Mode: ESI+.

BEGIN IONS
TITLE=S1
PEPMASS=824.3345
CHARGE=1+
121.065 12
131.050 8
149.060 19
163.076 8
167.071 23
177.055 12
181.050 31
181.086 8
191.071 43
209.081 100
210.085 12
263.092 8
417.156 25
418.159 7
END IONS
Likely formula C39H50O18 ([M+NH4]+, ion C39H54NO18+). Class: Lignan glycosides. (p = 0.95). RT 721 s.
Annotated peaks: 121.065 C8H9O+ | 131.050 C9H7O+ | 149.060 C9H9O2+ | 163.076 C10H11O2+ | 167.071 C9H11O3+ | 177.055 C10H9O3+ | 181.050 C9H9O4+ | 181.086 C10H13O3+ | 191.071 C11H11O3+ | 209.081 C11H13O4+ | 263.092 C14H15O5+ | 417.156 C22H25O8+
Ranked candidates for C39H50O18 [M+NH4]+: 0.09 COc1cc(C2OCC3C(c4cc(OC)c(OC(CO)C(O)c5cc(OC)c(OC6OC(CO)C(O)C(O)C6O)c(OC)c5)c(OC)c4)OCC23)cc(OC)c1O | 0.07 COc1cc(C(O)C(CO)Oc2c(OC)cc(C3OCC4C(c5cc(OC)c(OC6OC(CO)C(O)C(O)C6O)c(OC)c5)OCC34)cc2OC)cc(OC)c1O | 0.84 something else

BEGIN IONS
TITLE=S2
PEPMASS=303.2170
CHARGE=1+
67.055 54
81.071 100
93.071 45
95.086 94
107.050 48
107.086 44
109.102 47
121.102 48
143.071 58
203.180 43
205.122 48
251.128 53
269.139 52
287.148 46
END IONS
Best ion formula, uncertain: C16H31O5+. (p = 0.77). RT 702 s.
Annotated peaks: 67.055 C5H7+ | 81.071 C6H9+ | 93.071 C7H9+ | 95.086 C7H11+ | 107.050 C7H7O+ | 107.086 C8H11+ | 109.102 C8H13+ | 121.102 C9H13+ | 143.071 C7H11O3+ | 203.180 C15H23+ | 205.122 C13H17O2+ loss of C3H14O3

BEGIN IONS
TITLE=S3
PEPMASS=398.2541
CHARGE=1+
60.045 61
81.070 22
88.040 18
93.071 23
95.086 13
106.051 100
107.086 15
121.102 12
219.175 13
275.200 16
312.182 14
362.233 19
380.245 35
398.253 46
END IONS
The ion is C21H36NO6+. (p = 1.00). RT 741 s.
Annotated peaks: 60.045 C2H6NO+ | 81.070 C6H9+ | 88.040 C3H6NO2+ | 93.071 C7H9+ | 95.086 C7H11+ | 106.051 C3H8NO3+ | 107.086 C8H11+ | 121.102 C9H13+ | 219.175 C15H23O+ | 312.182 C16H26NO5+ loss of C5H10O | 380.245 C21H34NO5+ loss of H2O | 398.253 C21H36NO6+ precursor

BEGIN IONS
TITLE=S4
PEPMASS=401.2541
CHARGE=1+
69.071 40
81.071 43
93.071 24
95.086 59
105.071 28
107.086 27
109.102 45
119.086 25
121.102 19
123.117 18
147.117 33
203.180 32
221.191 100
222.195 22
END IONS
Likely formula C21H36O7 ([M+H]+, ion C21H37O7+). (p = 0.88). RT 703 s.
Annotated peaks: 69.071 C5H9+ | 81.071 C6H9+ | 93.071 C7H9+ | 95.086 C7H11+ | 105.071 C8H9+ | 107.086 C8H11+ | 109.102 C8H13+ | 119.086 C9H11+ | 121.102 C9H13+ | 123.117 C9H15+ | 147.117 C11H15+ | 203.180 C15H23+ | 221.191 C15H25O+

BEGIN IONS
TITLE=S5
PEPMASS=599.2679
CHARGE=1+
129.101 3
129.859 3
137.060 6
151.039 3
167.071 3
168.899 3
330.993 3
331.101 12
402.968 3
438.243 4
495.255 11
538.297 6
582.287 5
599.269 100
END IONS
Unassigned. RT 706 s.

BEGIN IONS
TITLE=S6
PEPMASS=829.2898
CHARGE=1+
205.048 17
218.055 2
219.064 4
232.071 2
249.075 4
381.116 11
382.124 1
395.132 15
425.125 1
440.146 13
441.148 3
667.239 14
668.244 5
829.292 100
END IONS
Likely formula C39H50O18 ([M+Na]+, ion C39H50NaO18+). Class: Lignan glycosides. (p = 0.97). RT 721 s.
Annotated peaks: 205.048 C9H10NaO4+ | 218.055 C10H11NaO4+• | 219.064 C10H12NaO4+ | 232.071 C11H13NaO4+• | 249.075 C11H14NaO5+ | 425.125 C23H21O8+ | 440.146 C22H25NaO8+• | 667.239 C33H40NaO13+ | 829.292 C39H50NaO18+ precursor
Ranked candidates for C39H50O18 [M+Na]+: 0.19 COc1cc(C2OCC3C(c4cc(OC)c(OC(CO)C(O)c5cc(OC)c(OC6OC(CO)C(O)C(O)C6O)c(OC)c5)c(OC)c4)OCC23)cc(OC)c1O | 0.07 COc1cc(C2OCC3C(c4cc(OC)c(OC(CO)C(O)c5ccc(OC)c(OC6OC(CO)C(O)C(O)C6O)c5OC)c(OC)c4)OCC23)cc(OC)c1O (in silico) | 0.74 something else

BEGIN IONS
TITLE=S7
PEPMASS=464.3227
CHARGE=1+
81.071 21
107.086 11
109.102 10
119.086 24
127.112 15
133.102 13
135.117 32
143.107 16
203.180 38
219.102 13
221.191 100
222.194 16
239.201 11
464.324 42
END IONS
Likely formula C23H42O8 ([M+NH4]+, ion C23H46NO8+). (p = 0.96). RT 688 s.
Annotated peaks: 81.071 C6H9+ | 107.086 C8H11+ | 109.102 C8H13+ | 119.086 C9H11+ | 127.112 C8H15O+ | 133.102 C10H13+ | 135.117 C10H15+ | 143.107 C8H15O2+ | 203.180 C15H23+ | 219.102 C13H15O3+ | 221.191 C15H25O+ | 239.201 C15H27O2+ | 464.324 C23H46NO8+ precursor

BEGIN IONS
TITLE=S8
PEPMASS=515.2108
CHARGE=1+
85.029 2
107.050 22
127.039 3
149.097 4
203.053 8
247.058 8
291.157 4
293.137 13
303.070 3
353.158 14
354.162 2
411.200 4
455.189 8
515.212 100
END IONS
Likely formula C22H36O12 ([M+Na]+, ion C22H36NaO12+). (p = 0.99). RT 711 s.
Annotated peaks: 85.029 C4H5O2+ | 107.050 C7H7O+ | 127.039 C6H7O3+ | 149.097 C10H13O+ | 203.053 C6H12NaO6+ | 247.058 C11H12NaO5+ | 291.157 C15H24NaO4+ | 293.137 C14H22NaO5+ | 303.070 C10H16NaO9+ | 353.158 C16H26NaO7+ | 411.200 C19H32NaO8+ | 515.212 C22H36NaO12+ precursor

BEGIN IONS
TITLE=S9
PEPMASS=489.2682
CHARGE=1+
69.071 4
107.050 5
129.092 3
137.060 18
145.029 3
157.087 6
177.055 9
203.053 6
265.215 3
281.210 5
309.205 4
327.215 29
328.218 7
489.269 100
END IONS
Likely formula C22H42O10 ([M+Na]+, ion C22H42NaO10+). (p = 0.98). RT 727 s.
Annotated peaks: 69.071 C5H9+ | 107.050 C7H7O+ | 129.092 C7H13O2+ | 137.060 C8H9O2+ | 145.029 C9H5O2+ | 157.087 C8H13O3+ | 177.055 C10H9O3+ | 203.053 C6H12NaO6+ | 265.215 C15H30NaO2+ | 281.210 C15H30NaO3+ | 309.205 C16H30NaO4+ | 327.215 C16H32NaO5+ | 489.269 C22H42NaO10+ precursor

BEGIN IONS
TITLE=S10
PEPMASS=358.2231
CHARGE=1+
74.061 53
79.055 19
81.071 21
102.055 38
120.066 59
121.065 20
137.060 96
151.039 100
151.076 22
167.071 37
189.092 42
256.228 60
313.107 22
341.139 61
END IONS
Likely formula C18H31NO6 ([M+H]+, ion C18H32NO6+). (p = 0.92). RT 741 s.
Annotated peaks: 74.061 C3H8NO+ | 79.055 C6H7+ | 81.071 C6H9+ | 102.055 C4H8NO2+ | 120.066 C4H10NO3+ | 121.065 C8H9O+ | 137.060 C8H9O2+ | 151.039 C8H7O3+ | 151.076 C9H11O2+ | 167.071 C9H11O3+ | 189.092 C12H13O2+ | 256.228 C15H30NO2+

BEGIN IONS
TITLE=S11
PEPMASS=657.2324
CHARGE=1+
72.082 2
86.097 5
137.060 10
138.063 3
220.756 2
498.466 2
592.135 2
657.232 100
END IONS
Unknown. RT 747 s.

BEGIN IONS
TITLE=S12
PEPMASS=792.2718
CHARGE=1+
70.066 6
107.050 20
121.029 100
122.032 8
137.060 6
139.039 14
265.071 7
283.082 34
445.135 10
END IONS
Likely formula C37H42O18 ([M+NH4]+, ion C37H46NO18+). (p = 0.97). RT 699 s.
Annotated peaks: 107.050 C7H7O+ | 121.029 C7H5O2+ | 137.060 C8H9O2+ | 139.039 C7H7O3+ | 265.071 C13H13O6+

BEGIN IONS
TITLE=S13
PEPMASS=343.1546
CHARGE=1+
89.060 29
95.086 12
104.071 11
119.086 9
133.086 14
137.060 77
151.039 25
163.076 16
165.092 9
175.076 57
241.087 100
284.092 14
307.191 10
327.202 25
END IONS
Likely formula C20H22O5 ([M+H]+, ion C20H23O5+). (p = 0.92). RT 685 s.
Annotated peaks: 95.086 C7H11+ | 119.086 C9H11+ | 137.060 C8H9O2+ | 151.039 C8H7O3+ | 163.076 C10H11O2+ | 165.092 C10H13O2+ | 175.076 C11H11O2+ | 241.087 C15H13O3+

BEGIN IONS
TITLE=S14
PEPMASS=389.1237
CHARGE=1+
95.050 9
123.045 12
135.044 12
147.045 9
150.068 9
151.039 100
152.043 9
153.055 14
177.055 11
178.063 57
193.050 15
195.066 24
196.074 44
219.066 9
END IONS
Likely formula C20H20O8 ([M+H]+, ion C20H21O8+). (p = 0.91). RT 697 s.
Annotated peaks: 95.050 C6H7O+ | 123.045 C7H7O2+ | 135.044 C8H7O2+ | 147.045 C9H7O2+ | 151.039 C8H7O3+ | 153.055 C8H9O3+ | 177.055 C10H9O3+ | 178.063 C10H10O3+• | 193.050 C10H9O4+ | 195.066 C10H11O4+ | 196.074 C10H12O4+• | 219.066 C12H11O4+
Ranked candidates for C20H20O8 [M+H]+: 0.13 COc1cc(C(=O)C(CO)Oc2ccc(C=CC(=O)O)cc2OC)ccc1O (in silico) | 0.87 something else

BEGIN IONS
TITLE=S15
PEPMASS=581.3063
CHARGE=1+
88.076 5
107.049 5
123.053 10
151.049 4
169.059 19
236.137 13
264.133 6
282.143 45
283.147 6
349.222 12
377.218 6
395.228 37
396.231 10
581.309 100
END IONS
Likely formula C28H42N6O6 ([M+Na]+, ion C28H42N6NaO6+). Another ion of the same compound would help confirm this. (p = 0.92). RT 701 s.
Annotated peaks: 88.076 C4H10NO+ | 107.049 C7H7O+ | 123.053 C4H8N2NaO+ | 151.049 C5H8N2NaO2+ | 169.059 C5H10N2NaO3+ | 264.133 C11H19N3NaO3+ | 377.218 C17H30N4NaO4+ | 395.228 C17H32N4NaO5+ | 581.309 C28H42N6NaO6+ precursor

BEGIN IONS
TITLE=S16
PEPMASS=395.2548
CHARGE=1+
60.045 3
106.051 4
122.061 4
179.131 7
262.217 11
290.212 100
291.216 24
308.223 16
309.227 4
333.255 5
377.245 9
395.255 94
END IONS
Likely formula C21H34N2O5 ([M+H]+, ion C21H35N2O5+). (p = 0.73). RT 714 s.
Annotated peaks: 122.061 C7H8NO+ | 262.217 C17H28NO+ | 290.212 C18H28NO2+ | 308.223 C18H30NO3+ loss of C3H5NO2 | 333.255 C20H33N2O2+ loss of CH2O3 | 377.245 C21H33N2O4+ loss of H2O | 395.255 C21H35N2O5+ precursor

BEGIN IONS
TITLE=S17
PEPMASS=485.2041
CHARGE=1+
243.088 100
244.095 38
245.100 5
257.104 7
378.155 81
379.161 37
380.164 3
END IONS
No confident match or formula. RT 732 s.

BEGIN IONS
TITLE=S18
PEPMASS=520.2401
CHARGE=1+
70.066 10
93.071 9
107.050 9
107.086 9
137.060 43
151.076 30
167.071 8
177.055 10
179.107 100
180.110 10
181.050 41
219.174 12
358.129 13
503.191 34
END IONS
Likely formula C23H34O12 ([M+NH4]+, ion C23H38NO12+). (p = 0.92). RT 705 s.
Annotated peaks: 93.071 C7H9+ | 107.050 C7H7O+ | 107.086 C8H11+ | 137.060 C8H9O2+ | 151.076 C9H11O2+ | 167.071 C9H11O3+ | 177.055 C10H9O3+ | 179.107 C11H15O2+ | 181.050 C9H9O4+

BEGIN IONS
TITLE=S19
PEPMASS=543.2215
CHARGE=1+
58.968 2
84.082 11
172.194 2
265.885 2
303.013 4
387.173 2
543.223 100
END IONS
Unassigned. RT 746 s.

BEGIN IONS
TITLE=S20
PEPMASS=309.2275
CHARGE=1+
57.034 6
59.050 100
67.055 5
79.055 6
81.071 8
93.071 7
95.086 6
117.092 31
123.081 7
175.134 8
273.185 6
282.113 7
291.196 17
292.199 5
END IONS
Likely formula C15H32O6 ([M+H]+, ion C15H33O6+). Class: Organooxygen compounds. (p = 0.99). RT 689 s.
Annotated peaks: 57.034 C3H5O+ | 59.050 C3H7O+ | 67.055 C5H7+ | 79.055 C6H7+ | 81.071 C6H9+ | 93.071 C7H9+ | 95.086 C7H11+ | 117.092 C6H13O2+ | 123.081 C8H11O+ | 175.134 C9H19O3+
Ranked candidates for C15H32O6 [M+H]+: 0.30 PPG (5), CC(O)COC(C)COC(C)COC(C)COC(C)CO | 0.03 CC(O)COC(C)COCC(C)OCC(C)OCC(C)O | 0.67 something else

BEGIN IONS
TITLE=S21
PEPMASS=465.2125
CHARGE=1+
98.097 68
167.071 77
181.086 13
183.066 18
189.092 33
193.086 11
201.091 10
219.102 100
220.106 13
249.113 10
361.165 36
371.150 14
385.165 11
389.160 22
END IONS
Likely formula C24H32O9 ([M+H]+, ion C24H33O9+). (p = 0.98). RT 686 s.
Annotated peaks: 167.071 C9H11O3+ | 181.086 C10H13O3+ | 183.066 C9H11O4+ | 189.092 C12H13O2+ | 193.086 C11H13O3+ | 201.091 C13H13O2+ | 219.102 C13H15O3+ | 249.113 C14H17O4+ | 361.165 C20H25O6+ | 371.150 C21H23O6+ loss of C3H10O3

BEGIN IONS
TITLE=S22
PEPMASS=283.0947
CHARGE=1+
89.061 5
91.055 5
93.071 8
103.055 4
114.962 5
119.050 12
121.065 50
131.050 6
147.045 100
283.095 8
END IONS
Likely formula C12H20O5 ([M+K]+, ion C12H20KO5+). Another ion of the same compound would help confirm this. (p = 0.91). RT 726 s.
Annotated peaks: 89.061 C4H9O2+ | 91.055 C7H7+ | 93.071 C7H9+ | 103.055 C8H7+ | 119.050 C8H7O+ | 121.065 C8H9O+ | 131.050 C9H7O+ | 147.045 C9H7O2+ | 283.095 C12H20KO5+ precursor

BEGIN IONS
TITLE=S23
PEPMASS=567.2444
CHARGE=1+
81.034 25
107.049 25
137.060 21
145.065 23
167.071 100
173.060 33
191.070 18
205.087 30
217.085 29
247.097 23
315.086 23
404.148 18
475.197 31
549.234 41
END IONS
Likely formula C28H38O12 ([M+H]+, ion C28H39O12+). Class: Furanoid lignans. (p = 0.98). RT 721 s.
Annotated peaks: 81.034 C5H5O+ | 107.049 C7H7O+ | 137.060 C8H9O2+ | 145.065 C10H9O+ | 167.071 C9H11O3+ | 173.060 C11H9O2+ | 191.070 C11H11O3+ | 205.087 C12H13O3+ | 404.148 C21H24O8+•
Ranked candidates for C28H38O12 [M+H]+: 0.12 COc1cc(C2OCC3C(c4cc(OC)c(OC(CO)CO)c(OC)c4)OCC23)cc(OC)c1OC(CO)CO (in silico) | 0.88 something else

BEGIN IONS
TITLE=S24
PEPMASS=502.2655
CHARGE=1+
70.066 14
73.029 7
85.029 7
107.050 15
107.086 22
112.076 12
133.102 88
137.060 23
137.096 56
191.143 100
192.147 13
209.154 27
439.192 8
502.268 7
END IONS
Likely formula C24H36O10 ([M+NH4]+, ion C24H40NO10+). Class: Fatty Acyls. (p = 0.94). RT 721 s.
Annotated peaks: 73.029 C3H5O2+ | 85.029 C4H5O2+ | 107.050 C7H7O+ | 107.086 C8H11+ | 133.102 C10H13+ | 137.060 C8H9O2+ | 137.096 C9H13O+ | 191.143 C13H19O+ | 209.154 C13H21O2+ | 502.268 C24H40NO10+ precursor

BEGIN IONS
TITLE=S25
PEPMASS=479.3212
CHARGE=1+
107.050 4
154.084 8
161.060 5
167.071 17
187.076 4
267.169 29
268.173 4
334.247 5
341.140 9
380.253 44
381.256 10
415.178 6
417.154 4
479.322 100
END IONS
Likely formula C23H44N4O5 ([M+Na]+, ion C23H44N4NaO5+). Another ion of the same compound would help confirm this. (p = 0.92). RT 685 s.
Annotated peaks: 107.050 C7H7O+ | 154.084 C6H13NNaO2+ | 161.060 C10H9O2+ | 167.071 C9H11O3+ | 187.076 C12H11O2+ | 267.169 C12H24N2NaO3+ | 380.253 C18H35N3NaO4+ loss of C5H9NO | 479.322 C23H44N4NaO5+ precursor

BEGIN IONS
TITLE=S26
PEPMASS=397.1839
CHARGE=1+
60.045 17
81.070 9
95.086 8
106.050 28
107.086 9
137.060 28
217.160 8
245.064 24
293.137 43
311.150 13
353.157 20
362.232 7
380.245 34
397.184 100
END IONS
Likely formula C18H30O8 ([M+Na]+, ion C18H30NaO8+). (p = 0.92). RT 720 s.
Annotated peaks: 81.070 C6H9+ | 95.086 C7H11+ | 107.086 C8H11+ | 137.060 C8H9O2+ | 217.160 C15H21O+ | 245.064 C8H14NaO7+ | 293.137 C14H22NaO5+ | 311.150 C16H23O6+ loss of C2H7NaO2 | 397.184 C18H30NaO8+ precursor

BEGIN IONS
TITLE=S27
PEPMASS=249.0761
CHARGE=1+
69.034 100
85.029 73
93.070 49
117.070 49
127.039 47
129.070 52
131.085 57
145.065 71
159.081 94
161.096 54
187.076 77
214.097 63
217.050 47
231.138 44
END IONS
The ion is C13H13O5+. (p = 0.96). RT 731 s.
Annotated peaks: 69.034 C4H5O+ | 85.029 C4H5O2+ | 93.070 C7H9+ | 117.070 C9H9+ | 127.039 C6H7O3+ | 129.070 C10H9+ | 131.085 C10H11+ | 145.065 C10H9O+ | 159.081 C11H11O+ loss of C2H2O4 | 187.076 C12H11O2+ loss of CH2O3 | 217.050 C12H9O4+ loss of CH4O

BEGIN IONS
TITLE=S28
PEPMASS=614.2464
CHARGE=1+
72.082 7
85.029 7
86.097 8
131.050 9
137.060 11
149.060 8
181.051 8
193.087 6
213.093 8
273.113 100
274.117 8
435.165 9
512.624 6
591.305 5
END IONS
Likely formula C28H36O14 ([M+NH4]+, ion C28H40NO14+). (p = 0.97). RT 709 s.
Annotated peaks: 85.029 C4H5O2+ | 131.050 C9H7O+ | 137.060 C8H9O2+ | 149.060 C9H9O2+ | 181.051 C9H9O4+ | 193.087 C11H13O3+ | 213.093 C14H13O2+ | 273.113 C16H17O4+

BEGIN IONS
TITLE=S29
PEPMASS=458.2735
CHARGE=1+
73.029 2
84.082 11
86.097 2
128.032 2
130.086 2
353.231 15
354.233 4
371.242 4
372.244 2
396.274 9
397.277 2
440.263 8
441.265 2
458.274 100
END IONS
Likely formula C21H41NO8 ([M+Na]+, ion C21H41NNaO8+). (p = 0.94). RT 727 s.
Annotated peaks: 73.029 C3H5O2+ | 84.082 C5H10N+ | 86.097 C5H12N+ | 128.032 C3H7NNaO3+ | 130.086 C6H12NO2+ | 353.231 C18H34NaO5+ | 371.242 C18H36NaO6+ loss of C3H5NO2 | 396.274 C20H39NNaO5+ loss of CH2O3 | 458.274 C21H41NNaO8+ precursor

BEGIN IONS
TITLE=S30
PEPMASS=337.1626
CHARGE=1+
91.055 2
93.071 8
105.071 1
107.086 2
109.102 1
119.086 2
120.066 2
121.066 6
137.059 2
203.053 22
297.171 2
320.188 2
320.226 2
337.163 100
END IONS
Likely formula C16H26O6 ([M+Na]+, ion C16H26NaO6+). (p = 0.97). RT 749 s.
Annotated peaks: 91.055 C7H7+ | 93.071 C7H9+ | 105.071 C8H9+ | 107.086 C8H11+ | 109.102 C8H13+ | 119.086 C9H11+ | 121.066 C8H9O+ | 137.059 C6H10NaO2+ | 203.053 C6H12NaO6+ | 297.171 C16H25O5+ loss of HNaO | 337.163 C16H26NaO6+ precursor

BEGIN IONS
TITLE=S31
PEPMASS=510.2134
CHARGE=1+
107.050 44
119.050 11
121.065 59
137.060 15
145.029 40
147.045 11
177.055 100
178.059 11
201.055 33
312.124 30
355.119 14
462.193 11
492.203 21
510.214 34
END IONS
The ion is C28H32NO8+. Class: Lignan glycosides. (p = 1.00). RT 742 s.
Annotated peaks: 107.050 C7H7O+ | 119.050 C8H7O+ | 121.065 C8H9O+ | 137.060 C8H9O2+ | 145.029 C9H5O2+ | 147.045 C9H7O2+ | 177.055 C10H9O3+ | 201.055 C12H9O3+ | 312.124 C18H18NO4+ | 355.119 C20H19O6+ | 462.193 C27H28NO6+ loss of CH4O2 | 492.203 C28H30NO7+ loss of H2O | 510.214 C28H32NO8+ precursor

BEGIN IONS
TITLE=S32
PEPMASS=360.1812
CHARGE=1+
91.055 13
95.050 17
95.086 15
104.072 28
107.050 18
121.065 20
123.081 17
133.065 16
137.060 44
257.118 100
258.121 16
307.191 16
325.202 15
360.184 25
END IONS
The ion is C20H26NO5+. (p = 0.94). RT 704 s.
Annotated peaks: 91.055 C7H7+ | 95.050 C6H7O+ | 95.086 C7H11+ | 104.072 C4H10NO2+ | 107.050 C7H7O+ | 121.065 C8H9O+ | 123.081 C8H11O+ | 133.065 C9H9O+ | 137.060 C8H9O2+ | 257.118 C16H17O3+ | 360.184 C20H26NO5+ precursor

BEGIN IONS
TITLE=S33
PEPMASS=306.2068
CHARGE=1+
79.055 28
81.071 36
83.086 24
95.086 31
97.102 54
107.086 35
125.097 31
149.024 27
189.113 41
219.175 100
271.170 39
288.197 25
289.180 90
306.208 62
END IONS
The ion is C18H28NO3+. (p = 1.00). RT 727 s.
Annotated peaks: 79.055 C6H7+ | 81.071 C6H9+ | 83.086 C6H11+ | 95.086 C7H11+ | 97.102 C7H13+ | 107.086 C8H11+ | 125.097 C8H13O+ | 149.024 C8H5O3+ | 219.175 C15H23O+ loss of C3H5NO2 | 271.170 C18H23O2+ loss of H2O + NH3 | 288.197 C18H26NO2+ loss of H2O | 306.208 C18H28NO3+ precursor

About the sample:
Source: Cyrtopodium glutiniferum
Mass spectrometer: Q Exactive Plus
Preparation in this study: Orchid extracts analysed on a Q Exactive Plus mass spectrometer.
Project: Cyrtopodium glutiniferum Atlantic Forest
